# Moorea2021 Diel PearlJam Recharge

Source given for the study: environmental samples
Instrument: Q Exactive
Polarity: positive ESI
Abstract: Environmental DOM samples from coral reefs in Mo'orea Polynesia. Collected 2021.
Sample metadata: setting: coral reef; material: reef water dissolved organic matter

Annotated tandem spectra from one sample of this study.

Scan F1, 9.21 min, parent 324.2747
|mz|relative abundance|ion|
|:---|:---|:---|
|97.101|6|C7H13+|
|101.096|5|C6H13O+|
|115.112|63|C7H15O+|
|117.091|39|C6H13O2+|
|151.075|5||
|169.086|5||
|173.154|100|C10H21O2+|
|175.133|6|C9H19O3+|
|193.143|4||
|224.201|2||
|231.196|5|C13H27O3+ loss of C3H11NO2|
|247.133|2||
|260.114|3||
|278.123|2||
|289.180|3||
|307.191|4||
|307.248|64|C16H35O5+ loss of NH3|
Interpretation: C16H38NO5+; most likely C16H34O5 as [M+NH4]+. No structure assigned. Class: Organooxygen compounds.
Candidates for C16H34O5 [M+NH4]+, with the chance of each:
  CCCCOCC(C)OCC(C)OCC(C)OCC(C)O (0.45)
  3-[3-[3-(3-butoxypropoxy)propoxy]propoxy]propan-1-ol, CCCCOCCCOCCCOCCCOCCCO (0.16)
  2-[2-[2-(2-butoxypropoxy)propoxy]propoxy]propan-1-ol, CCCCOC(C)COC(C)COC(C)COC(C)CO (0.04)
  not listed (0.35)

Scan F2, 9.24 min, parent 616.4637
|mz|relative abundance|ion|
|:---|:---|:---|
|81.070|6|C6H9+|
|90.076|3||
|99.081|7|C6H11O+|
|101.096|6|C6H13O+|
|115.075|18|C6H11O2+|
|117.091|100|C6H13O2+|
|175.133|51|C9H19O3+|
|233.175|19|C12H25O4+|
|379.195|4||
|552.655|5||
|569.673|4||
Interpretation: PPG (10), CC(O)COC(C)COC(C)COC(C)COC(C)COC(C)COC(C)COC(C)COC(C)COC(C)CO or a close isomer (C30H62O11, [M+NH4]+). Class: Organooxygen compounds.
Candidates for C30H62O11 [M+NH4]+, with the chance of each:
  PPG (10), CC(O)COC(C)COC(C)COC(C)COC(C)COC(C)COC(C)COC(C)COC(C)COC(C)CO (0.47)
  CC(O)COC(C)COC(C)COC(C)COC(C)COCC(C)OCC(C)OCC(C)OCC(C)OCC(C)O (0.10)
  not listed (0.43)

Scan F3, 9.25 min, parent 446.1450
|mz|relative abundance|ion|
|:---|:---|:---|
|89.060|22|C4H9O2+|
|133.086|14|C6H13O3+|
|149.024|42|C8H5O3+|
|193.050|100|C10H9O4+|
|237.076|42|C12H13O5+|
|281.102|95|C14H17O6+|
|429.118|7|C22H21O9+ loss of NH3|
Interpretation: C22H24NO9+; most likely C22H20O9 as [M+NH4]+. No structure assigned. Class: Carboxylic acids and derivatives.
Candidates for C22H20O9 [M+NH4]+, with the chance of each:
  O=C1OCCOCCOC(=O)c2ccccc2C(=O)OCCOC(=O)c2ccccc21 (0.46)
  O=C1OCCOCCOC(=O)c2ccc(cc2)C(=O)OCCOC(=O)c2ccc1cc2 (0.20)
  not listed (0.34)

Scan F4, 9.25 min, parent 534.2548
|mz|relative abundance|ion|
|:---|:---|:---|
|83.050|5|C5H7O+|
|89.060|4|C4H9O2+|
|95.049|3||
|99.044|4||
|101.060|5|C5H9O2+|
|111.044|14|C6H7O2+|
|129.054|4|C6H9O3+|
|131.086|4||
|137.098|4||
|149.096|5|C10H13O+|
|155.070|39|C8H11O3+|
|173.081|100|C8H13O4+|
|345.153|4||
|399.879|4||
|517.227|30|C24H37O12+ loss of NH3|
Interpretation: C24H40NO12+; most likely C24H36O12 as [M+NH4]+. No structure assigned.
Candidates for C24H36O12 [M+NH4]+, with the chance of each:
  O=C1CCCCC(=O)OCCOC(=O)CCCCC(=O)OCCOC(=O)CCCCC(=O)OCCO1 (in silico) (0.22)
  not listed (0.78)

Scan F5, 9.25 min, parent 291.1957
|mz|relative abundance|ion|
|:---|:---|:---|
|81.070|8|C6H9+|
|85.065|8|C5H9O+|
|95.085|12|C7H11+|
|107.086|7|C8H11+|
|109.101|6|C8H13+|
|111.044|6|C6H7O2+|
|119.086|7|C9H11+|
|121.101|7|C9H13+|
|133.101|13|C10H13+|
|145.102|6|C11H13+|
|157.102|7|C12H13+|
|161.096|5|C11H13O+|
|163.112|7|C11H15O+|
|164.115|6||
|171.117|11|C13H15+|
|175.111|13|C12H15O+|
|181.122|6|C11H17O2+|
|182.126|10||
|185.132|6|C14H17+|
|192.110|16||
|199.112|6||
|203.144|7|C14H19O+ loss of C4H8O2|
|210.121|9||
|211.149|7|C16H19+ loss of C2H8O3|
|213.165|12|C16H21+ loss of C2H6O3|
|215.144|6|C15H19O+ loss of C3H8O2|
|227.129|7||
|228.132|27||
|229.159|13|C16H21O+ loss of C2H6O2|
|231.138|14|C15H19O2+ loss of C3H8O|
|231.174|24|C16H23O+ loss of C2H4O2|
|242.147|17||
|255.175|19|C18H23O+ loss of 2 H2O|
|273.151|8||
|273.185|100|C18H25O2+ loss of H2O|
|291.195|62|precursor|
Interpretation: Composition C18H27O3+; not identified further.
